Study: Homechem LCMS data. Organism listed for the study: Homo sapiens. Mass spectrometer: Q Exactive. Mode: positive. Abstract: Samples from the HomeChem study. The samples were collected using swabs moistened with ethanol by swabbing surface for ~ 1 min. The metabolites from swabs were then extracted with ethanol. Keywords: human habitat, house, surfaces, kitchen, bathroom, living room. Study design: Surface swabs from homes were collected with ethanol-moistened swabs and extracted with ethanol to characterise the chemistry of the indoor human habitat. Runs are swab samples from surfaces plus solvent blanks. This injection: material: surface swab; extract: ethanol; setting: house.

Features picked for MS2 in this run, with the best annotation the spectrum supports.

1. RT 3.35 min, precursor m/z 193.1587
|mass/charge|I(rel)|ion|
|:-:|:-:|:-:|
|79.0544|10|C6H7+|
|81.0700|9|C6H9+|
|91.0542|6|C7H7+|
|93.0699|13|C7H9+|
|95.0855|11|C7H11+|
|105.0699|42|C8H9+|
|107.0855|100|C8H11+|
|109.0647|5|C7H9O+|
|109.1012|6|C8H13+|
|119.0855|20|C9H11+|
|121.1011|6|C9H13+|
|133.0647|5||
|133.1011|32|C10H13+|
|135.0804|7|C9H11O+|
|135.1167|37|C10H15+|
|137.0960|5|C9H13O+|
|147.1169|10|C11H15+|
|151.1117|6|C10H15O+|
|161.0597|5||
|175.1124|7||
|175.1481|42|C13H19+|
|193.1584|37|C13H21O+ (precursor)|
Annotation: The ion is C13H21O+. Confidence 1.00.

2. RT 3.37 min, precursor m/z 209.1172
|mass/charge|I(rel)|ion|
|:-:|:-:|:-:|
|81.0700|22|C6H9+|
|93.0699|34|C7H9+|
|99.0440|27|C5H7O2+|
|105.0698|32|C8H9+|
|107.0855|35|C8H11+|
|109.0648|68|C7H9O+|
|119.0855|24|C9H11+|
|121.0647|33|C8H9O+|
|121.1011|26|C9H13+|
|123.0803|38|C8H11O+|
|133.1011|40|C10H13+|
|145.1011|88|C11H13+|
|147.1167|22|C11H15+|
|149.0597|40|C9H9O2+|
|149.0961|29|C10H13O+|
|151.1117|53|C10H15O+|
|163.1117|73|C11H15O+|
|173.1325|21||
|177.0546|25||
|191.1066|100|C12H15O2+|
|191.1428|33||
|209.1170|45|C12H17O3+ (precursor)|
Annotation: The ion is C12H17O3+. Confidence 1.00.

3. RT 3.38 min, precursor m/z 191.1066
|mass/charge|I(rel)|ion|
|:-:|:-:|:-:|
|81.0700|4||
|83.0492|6|C5H7O+|
|91.0541|5|C7H7+|
|93.0698|4|C7H9+|
|105.0698|28|C8H9+|
|107.0855|5|C8H11+|
|109.0647|91|C7H9O+|
|117.0697|5|C9H9+|
|119.0854|14|C9H11+|
|121.1011|4|C9H13+|
|131.0854|11|C10H11+|
|133.1011|18|C10H13+|
|135.0803|3||
|145.1011|100|C11H13+|
|147.1167|18|C11H15+|
|149.0597|3||
|149.0960|6|C10H13O+|
|149.1324|4||
|163.1116|11|C11H15O+|
|173.0960|14|C12H13O+|
|173.1323|8||
|191.1065|97|C12H15O2+ (precursor)|
Annotation: The ion is C12H15O2+. Confidence 1.00.

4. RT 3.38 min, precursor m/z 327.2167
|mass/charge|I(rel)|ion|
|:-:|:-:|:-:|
|81.0699|54|C6H9+|
|83.0492|59|C5H7O+|
|85.0648|49|C5H9O+|
|91.0542|36|C7H7+|
|93.0699|78|C7H9+|
|95.0491|59|C6H7O+|
|95.0854|49|C7H11+|
|97.0648|47|C6H9O+|
|99.0440|68|C5H7O2+|
|105.0699|49|C8H9+|
|107.0855|100|C8H11+|
|109.0648|95|C7H9O+|
|111.0803|40|C7H11O+|
|119.0854|52|C9H11+|
|121.1010|38|C9H13+|
|123.0803|56|C8H11O+|
|125.0960|94|C8H13O+|
|127.0751|46|C7H11O2+|
|133.1010|62|C10H13+|
|135.0802|37|C9H11O+|
|145.1010|37|C11H13+|
|149.0959|41|C10H13O+|
Annotation: The ion is C18H31O5+. Confidence 1.00.

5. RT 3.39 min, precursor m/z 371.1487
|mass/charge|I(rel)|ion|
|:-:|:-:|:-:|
|81.0700|7|C6H9+|
|95.0855|10|C7H11+|
|107.0491|11|C7H7O+|
|107.0855|7|C8H11+|
|109.0646|8|C7H9O+|
|111.0804|10|C7H11O+|
|123.0440|8|C7H7O2+|
|123.0802|12|C8H11O+|
|159.0802|7|C11H11O+|
|161.0596|10|C10H9O2+|
|167.0702|100|C9H11O3+|
|175.0754|39|C11H11O2+|
|187.0752|22|C12H11O2+|
|191.0701|19|C11H11O3+|
|199.0751|12|C13H11O2+|
|219.0648|22|C12H11O4+|
|261.0901|8|C18H13O2+|
|281.1170|10|C18H17O3+|
|307.0958|10|C19H15O4+|
|309.1111|9|C19H17O4+|
|321.1103|8||
|339.1241|7||
Annotation: Best ion formula, uncertain: C21H23O6+. Confidence 0.88.

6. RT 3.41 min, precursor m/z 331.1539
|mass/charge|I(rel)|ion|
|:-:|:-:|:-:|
|91.0542|19|C7H7+|
|119.0491|16|C8H7O+|
|137.0597|83|C8H9O2+|
|149.0598|23|C9H9O2+|
|151.0754|100|C9H11O2+|
|157.0650|18|C11H9O+|
|163.0754|28|C10H11O2+|
|183.0802|19|C13H11O+|
|189.0909|41|C12H13O2+|
|195.0804|29|C14H11O+|
|211.0755|22|C14H11O2+|
|221.0604|14||
|223.0753|17||
|225.0910|18|C15H13O2+|
|227.1064|49|C15H15O2+|
|253.0858|27|C16H13O3+|
|253.1222|21|C17H17O2+|
|255.1015|39|C16H15O3+|
|271.0966|15|C16H15O4+|
|285.1118|22|C17H17O4+|
|287.1276|36|C17H19O4+|
|331.1523|85|C19H23O5+ (precursor)|
Annotation: The ion is C19H23O5+. Confidence 1.00.

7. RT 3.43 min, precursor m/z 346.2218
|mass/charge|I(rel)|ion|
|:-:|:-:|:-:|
|81.0701|22|C6H9+|
|83.0493|14|C5H7O+|
|83.0857|18|C6H11+|
|85.0650|21|C5H9O+|
|93.0699|20|C7H9+|
|95.0856|49|C7H11+|
|97.1012|33|C7H13+|
|99.0440|20|C5H7O2+|
|105.0699|16|C8H9+|
|107.0855|75|C8H11+|
|123.0803|22|C8H11O+|
|125.0596|29|C7H9O2+|
|125.0960|100|C8H13O+|
|127.0754|18|C7H11O2+|
|130.1226|73||
|143.1068|53|C8H15O2+|
|151.0755|17|C9H11O2+|
|155.1065|26|C9H15O2+|
|191.0705|16||
|192.0733|19||
|314.1099|41||
|328.2509|20||
Annotation: The ion is C17H32NO6+. Confidence 0.93.

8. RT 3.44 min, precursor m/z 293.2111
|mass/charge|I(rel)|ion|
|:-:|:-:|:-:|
|81.0700|33|C6H9+|
|93.0699|37|C7H9+|
|95.0855|37|C7H11+|
|99.0440|71|C5H7O2+|
|105.0699|33|C8H9+|
|107.0855|65|C8H11+|
|109.0647|31|C7H9O+|
|109.1012|30|C8H13+|
|119.0855|44|C9H11+|
|121.1011|27|C9H13+|
|123.0804|64|C8H11O+|
|125.0960|100|C8H13O+|
|127.1117|63|C8H15O+|
|133.1011|34|C10H13+|
|135.0803|35|C9H11O+|
|147.1167|46|C11H15+|
|149.0961|50|C10H13O+|
|155.1066|31|C9H15O2+|
|165.1273|39|C11H17O+|
|189.1273|50|C13H17O+|
|275.2007|45|C18H27O2+|
|293.2108|35|C18H29O3+ (precursor)|
Annotation: The ion is C18H29O3+. Likely class: Fatty Acyls. Confidence 1.00.

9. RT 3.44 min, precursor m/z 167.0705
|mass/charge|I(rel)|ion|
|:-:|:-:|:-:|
|78.0466|3|C6H6+•|
|79.0544|4|C6H7+|
|81.0700|4|C6H9+|
|84.9598|8||
|91.0542|2|C7H7+|
|93.0699|5|C7H9+|
|95.0492|2|C6H7O+|
|95.0855|3|C7H11+|
|107.0855|14||
|109.0648|9|C7H9O+|
|121.0650|2|C8H9O+|
|121.1011|7||
|123.0440|9|C7H7O2+|
|123.0803|2|C8H11O+|
|124.0518|4|C7H8O2+•|
|125.0598|2|C7H9O2+|
|125.0960|4||
|131.0854|3||
|149.0961|11||
|151.0389|2|C8H7O3+|
|152.0468|3|C8H8O3+•|
|167.0703|100|C9H11O3+ (precursor)|
Annotation: The ion is C9H11O3+. Possibly formed in the source. Confidence 1.00.

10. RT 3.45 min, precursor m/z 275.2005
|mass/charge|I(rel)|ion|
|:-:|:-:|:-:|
|93.0698|17|C7H9+|
|95.0855|18|C7H11+|
|105.0699|24|C8H9+|
|107.0855|26|C8H11+|
|109.0648|18|C7H9O+|
|119.0855|33|C9H11+|
|123.0803|26|C8H11O+|
|131.0854|21|C10H11+|
|133.1011|25|C10H13+|
|135.0803|22|C9H11O+|
|145.1011|23|C11H13+|
|147.0803|19|C10H11O+|
|147.1167|40|C11H15+|
|151.0389|43||
|157.1013|18|C12H13+|
|159.1168|22|C12H15+|
|171.1167|25|C13H15+|
|189.1273|100|C13H17O+|
|199.1482|20|C15H19+|
|217.1587|23|C15H21O+|
|257.1908|26|C18H25O+|
|275.2014|74|C18H27O2+ (precursor)|
Annotation: The ion is C18H27O2+. Confidence 1.00.

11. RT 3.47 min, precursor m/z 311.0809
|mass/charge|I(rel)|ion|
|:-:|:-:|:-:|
|92.0494|25|C6H6N+|
|108.0443|44|C6H6NO+|
|110.0600|3|C6H8NO+|
|127.0501|4|C5H7N2O2+|
|154.0610|5|C6H8N3O2+|
|155.0688|6||
|156.0113|72|C6H6NO2S+|
|156.0767|94|C6H10N3O2+|
|173.0582|5||
|218.0229|14|C6H8N3O4S+|
|225.1119|2||
|230.0797|5||
|236.0330|3||
|245.1032|23|C12H13N4O2+|
|311.0806|100|C12H15N4O4S+ (precursor)|
Annotation: [M+H]+ of Sulfadimethoxine (C12H14N4O4S); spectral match. COc1cc(NS(=O)(=O)c2ccc(N)cc2)nc(OC)n1 The spectrum does not separate it from Sulfadoxine (COc1ncnc(NS(=O)(=O)c2ccc(N)cc2)c1OC). (Benzene and substituted derivatives)

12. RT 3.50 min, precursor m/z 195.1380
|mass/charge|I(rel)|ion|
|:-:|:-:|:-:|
|79.0544|28|C6H7+|
|81.0700|68|C6H9+|
|85.0649|40|C5H9O+|
|93.0698|65|C7H9+|
|95.0855|32|C7H11+|
|101.0597|29|C5H9O2+|
|107.0491|24|C7H7O+|
|107.0855|71|C8H11+|
|109.0647|30|C7H9O+|
|121.0647|32|C8H9O+|
|121.1011|58|C9H13+|
|131.0854|24|C10H11+|
|133.1011|29|C10H13+|
|135.0804|64|C9H11O+|
|135.1167|100|C10H15+|
|137.0960|48|C9H13O+|
|149.0959|49|C10H13O+|
|149.1325|37|C11H17+|
|159.1168|63|C12H15+|
|167.0706|29||
|177.1273|60|C12H17O+|
|195.1378|81|C12H19O2+ (precursor)|
Annotation: The ion is C12H19O2+. Confidence 1.00.

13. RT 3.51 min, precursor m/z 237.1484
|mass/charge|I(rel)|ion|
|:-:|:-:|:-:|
|81.0700|9|C6H9+|
|93.0698|10|C7H9+|
|95.0855|17|C7H11+|
|99.0804|25|C6H11O+|
|105.0698|6|C8H9+|
|107.0855|7|C8H11+|
|109.0647|11|C7H9O+|
|109.1012|7|C8H13+|
|119.0854|7|C9H11+|
|121.0647|10|C8H9O+|
|121.1011|9|C9H13+|
|123.0803|28|C8H11O+|
|127.1116|26|C8H15O+|
|131.0854|8|C10H11+|
|133.1010|6|C10H13+|
|137.0596|10|C8H9O2+|
|139.0753|100|C8H11O2+|
|149.0961|18|C10H13O+|
|151.0753|74|C9H11O2+|
|173.1326|9|C13H17+|
|219.1380|30|C14H19O2+|
|237.1480|73|C14H21O3+ (precursor)|
Annotation: The ion is C14H21O3+. Confidence 1.00.

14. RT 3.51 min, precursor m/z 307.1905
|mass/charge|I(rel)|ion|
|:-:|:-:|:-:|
|81.0700|11|C6H9+|
|93.0698|11|C7H9+|
|95.0491|11|C6H7O+|
|95.0855|11|C7H11+|
|99.0440|23|C5H7O2+|
|105.0699|10|C8H9+|
|107.0854|13|C8H11+|
|109.0648|18|C7H9O+|
|119.0855|17|C9H11+|
|121.0646|16|C8H9O+|
|121.1011|11|C9H13+|
|123.0804|14|C8H11O+|
|133.1011|10|C10H13+|
|135.0803|15|C9H11O+|
|137.0960|12|C9H13O+|
|149.0961|14|C10H13O+|
|161.0960|14|C11H13O+|
|163.1116|14|C11H15O+|
|181.0495|10|C9H9O4+|
|271.1694|11|C18H23O2+|
|289.1797|22|C18H25O3+|
|307.1888|100|C18H27O4+ (precursor)|
Annotation: The ion is C18H27O4+. Confidence 0.97.

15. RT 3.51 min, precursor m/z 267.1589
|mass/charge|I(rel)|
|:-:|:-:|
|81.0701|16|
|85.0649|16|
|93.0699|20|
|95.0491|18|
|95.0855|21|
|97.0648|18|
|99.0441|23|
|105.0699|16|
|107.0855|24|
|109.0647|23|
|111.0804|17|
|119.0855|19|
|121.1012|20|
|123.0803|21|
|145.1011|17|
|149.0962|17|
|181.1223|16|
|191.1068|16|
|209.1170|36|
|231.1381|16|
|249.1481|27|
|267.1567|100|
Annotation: Not annotated.

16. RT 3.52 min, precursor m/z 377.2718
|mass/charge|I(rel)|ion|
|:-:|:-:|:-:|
|81.0700|37|C6H9+|
|93.0698|61|C7H9+|
|95.0855|47|C7H11+|
|99.0440|50|C5H7O2+|
|99.0804|33|C6H11O+|
|105.0698|39|C8H9+|
|107.0855|63|C8H11+|
|109.0647|50|C7H9O+|
|109.1011|56|C8H13+|
|119.0854|51|C9H11+|
|121.1011|51|C9H13+|
|123.0803|47|C8H11O+|
|125.0960|100|C8H13O+|
|127.1117|47|C8H15O+|
|133.1010|42|C10H13+|
|145.1011|44|C11H13+|
|147.1167|37|C11H15+|
|149.0961|44|C10H13O+|
|159.1167|35|C12H15+|
|163.1119|38|C11H15O+|
|171.1167|32|C13H15+|
|189.1273|35|C13H17O+|
Annotation: Formula C20H40O4S ([M+H]+), rings plus double bonds: 1. No structure assigned.

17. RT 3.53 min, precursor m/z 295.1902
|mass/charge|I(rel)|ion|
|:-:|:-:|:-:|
|93.0699|37|C7H9+|
|95.0855|34|C7H11+|
|99.0440|35|C5H7O2+|
|107.0855|40|C8H11+|
|109.0648|36|C7H9O+|
|109.1011|41|C8H13+|
|111.0804|43|C7H11O+|
|121.1011|33|C9H13+|
|125.0597|45|C7H9O2+|
|125.0960|60|C8H13O+|
|127.0753|40|C7H11O2+|
|133.1011|36|C10H13+|
|139.0752|30|C8H11O2+|
|149.0961|44|C10H13O+|
|151.1117|55|C10H15O+|
|153.0909|55|C9H13O2+|
|167.1066|74|C10H15O2+|
|195.1014|48|C11H15O3+|
|209.1171|73|C12H17O3+|
|237.0910|41||
|277.1792|58|C17H25O3+|
|295.1894|100|C17H27O4+ (precursor)|
Annotation: The ion is C17H27O4+. Confidence 0.99.

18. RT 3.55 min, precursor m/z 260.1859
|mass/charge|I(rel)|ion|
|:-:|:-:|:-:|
|83.0854|15|C6H11+|
|93.0698|11|C7H9+|
|105.0699|13|C8H9+|
|107.0854|14|C8H11+|
|112.0839|10||
|115.0868|13||
|116.0900|9||
|122.0673|9||
|124.1123|11|C8H14N+|
|125.0963|15|C8H13O+|
|132.0888|10||
|145.1015|9|C11H13+|
|158.1042|14||
|160.1201|12||
|171.1566|13||
|174.1361|11||
|184.1206|11||
|196.1333|99|C11H18NO2+|
|200.1519|17||
|202.1305|12||
|214.1439|100|C11H20NO3+|
|242.1593|8||
Annotation: The ion is C13H26NO4+. Confidence 0.93.

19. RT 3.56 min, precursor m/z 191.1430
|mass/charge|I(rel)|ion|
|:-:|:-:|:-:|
|81.0700|8|C6H9+|
|91.0542|8|C7H7+|
|93.0699|11|C7H9+|
|105.0698|20|C8H9+|
|107.0855|24|C8H11+|
|109.1012|15|C8H13+|
|119.0855|17|C9H11+|
|121.0647|9|C8H9O+|
|121.1011|26|C9H13+|
|131.0855|32|C10H11+|
|133.1011|100|C10H13+|
|135.0803|12|C9H11O+|
|145.1011|31|C11H13+|
|147.1167|15|C11H15+|
|149.0962|14|C10H13O+|
|149.1324|28|C11H17+|
|158.1090|11||
|163.1117|9||
|163.1480|9|C12H19+|
|173.0964|11||
|173.1324|65|C13H17+|
|191.1429|99|C13H19O+ (precursor)|
Annotation: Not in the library, but it fragments like b-Caryophyllene oxide (C=C1CCC2OC2(C)CCC2C1CC2(C)C) offset by -30.0470 = -C2H6. Ion C13H19O+, neutral C13H18O. The formula is firmer than the structure.

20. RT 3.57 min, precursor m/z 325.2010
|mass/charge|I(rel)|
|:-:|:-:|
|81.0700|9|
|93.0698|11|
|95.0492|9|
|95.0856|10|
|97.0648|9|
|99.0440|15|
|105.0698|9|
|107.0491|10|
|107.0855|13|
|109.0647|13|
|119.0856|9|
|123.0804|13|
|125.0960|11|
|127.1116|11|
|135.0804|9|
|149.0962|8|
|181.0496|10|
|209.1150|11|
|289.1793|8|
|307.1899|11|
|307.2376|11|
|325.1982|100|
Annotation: Unassigned.

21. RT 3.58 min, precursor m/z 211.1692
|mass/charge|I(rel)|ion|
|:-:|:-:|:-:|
|81.0700|19|C6H9+|
|83.0492|11|C5H7O+|
|83.0856|8|C6H11+|
|93.0699|12|C7H9+|
|95.0855|35|C7H11+|
|105.0699|9|C8H9+|
|107.0855|27|C8H11+|
|109.0647|16|C7H9O+|
|109.1012|100|C8H13+|
|119.0855|28||
|121.1011|14|C9H13+|
|123.0804|17|C8H11O+|
|123.1167|12|C9H15+|
|133.1011|27|C10H13+|
|135.1167|87|C10H15+|
|137.0960|20|C9H13O+|
|149.1324|8|C11H17+|
|151.1118|15|C10H15O+|
|151.1480|16|C11H19+|
|153.0909|9|C9H13O2+|
|175.1481|30|C13H19+|
|193.1586|24|C13H21O+|
Annotation: The ion is C13H23O2+. Confidence 1.00.

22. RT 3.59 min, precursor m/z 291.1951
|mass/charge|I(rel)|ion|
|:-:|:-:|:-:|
|93.0699|13|C7H9+|
|95.0491|12|C6H7O+|
|99.0440|59|C5H7O2+|
|105.0698|29|C8H9+|
|107.0855|17|C8H11+|
|109.0647|19|C7H9O+|
|109.1011|39|C8H13+|
|119.0854|34|C9H11+|
|121.1010|13|C9H13+|
|123.0803|16|C8H11O+|
|133.1010|31|C10H13+|
|135.0803|43|C9H11O+|
|137.0960|34|C9H13O+|
|145.1010|33|C11H13+|
|147.1167|100|C11H15+|
|163.1116|33|C11H15O+|
|173.1324|11|C13H17+|
|205.1222|22|C13H17O2+|
|215.1429|19|C15H19O+|
|233.1533|15|C15H21O2+|
|273.1844|31|C18H25O2+|
|291.1954|36|C18H27O3+ (precursor)|
Annotation: The ion is C18H27O3+. Confidence 1.00.

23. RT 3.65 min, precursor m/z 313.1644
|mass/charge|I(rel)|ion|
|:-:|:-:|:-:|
|79.0544|24|C6H7+|
|81.0700|24|C6H9+|
|83.0856|22|C6H11+|
|93.0699|9|C7H9+|
|97.0648|50|C6H9O+|
|97.1011|82|C7H13+|
|107.0491|11|C7H7O+|
|107.0854|26|C8H11+|
|125.0597|68|C7H9O2+|
|125.0960|100|C8H13O+|
|135.0804|12|C9H11O+|
|143.0703|19|C7H11O3+|
|151.0390|12|C8H7O3+|
|153.0909|17|C9H13O2+|
|169.0859|23|C9H13O3+|
|171.1016|13|C9H15O3+|
|189.1120|73|C9H17O4+|
|224.1644|12||
|249.1480|13|C15H21O3+|
|277.1436|17|C16H21O4+|
|295.1541|42|C16H23O5+|
|313.1644|35|C16H25O6+ (precursor)|
Annotation: The ion is C16H25O6+. Confidence 0.98.

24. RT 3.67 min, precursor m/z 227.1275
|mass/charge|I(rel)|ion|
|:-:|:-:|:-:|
|85.0648|49|C5H9O+|
|93.0699|39|C7H9+|
|95.0491|75|C6H7O+|
|105.0699|31|C8H9+|
|107.0855|56|C8H11+|
|109.0648|33|C7H9O+|
|109.1012|34|C8H13+|
|119.0855|31|C9H11+|
|121.0647|40|C8H9O+|
|121.1012|44|C9H13+|
|123.0803|68|C8H11O+|
|125.0961|44|C8H13O+|
|135.1167|28|C10H15+|
|137.0960|34|C9H13O+|
|145.1011|68|C11H13+|
|163.1117|100|C11H15O+|
|167.1066|51|C10H15O2+|
|173.0961|45|C12H13O+|
|183.1015|82|C10H15O3+|
|191.1064|75|C12H15O2+|
|209.1170|35|C12H17O3+|
|227.1264|64|C12H19O4+ (precursor)|
Annotation: The ion is C12H19O4+. Possibly formed in the source. Confidence 1.00.

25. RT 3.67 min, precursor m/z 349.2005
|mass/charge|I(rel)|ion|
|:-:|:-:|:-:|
|81.0700|4|C6H9+|
|85.0648|4|C5H9O+|
|93.0699|6|C7H9+|
|95.0491|4|C6H7O+|
|95.0854|4|C7H11+|
|99.0440|19|C5H7O2+|
|107.0855|6|C8H11+|
|109.0648|19|C7H9O+|
|119.0855|5|C9H11+|
|121.1011|4|C9H13+|
|123.0803|6|C8H11O+|
|133.1010|4|C10H13+|
|135.0803|7|C9H11O+|
|137.0962|4|C9H13O+|
|145.1011|4|C11H13+|
|149.0960|5|C10H13O+|
|165.0909|5|C10H13O2+|
|207.0992|18||
|233.1534|4|C15H21O2+|
|305.1719|5||
|331.1895|7|C20H27O4+|
|349.1990|100|C20H29O5+ (precursor)|
Annotation: The ion is C20H29O5+. Confidence 0.99.
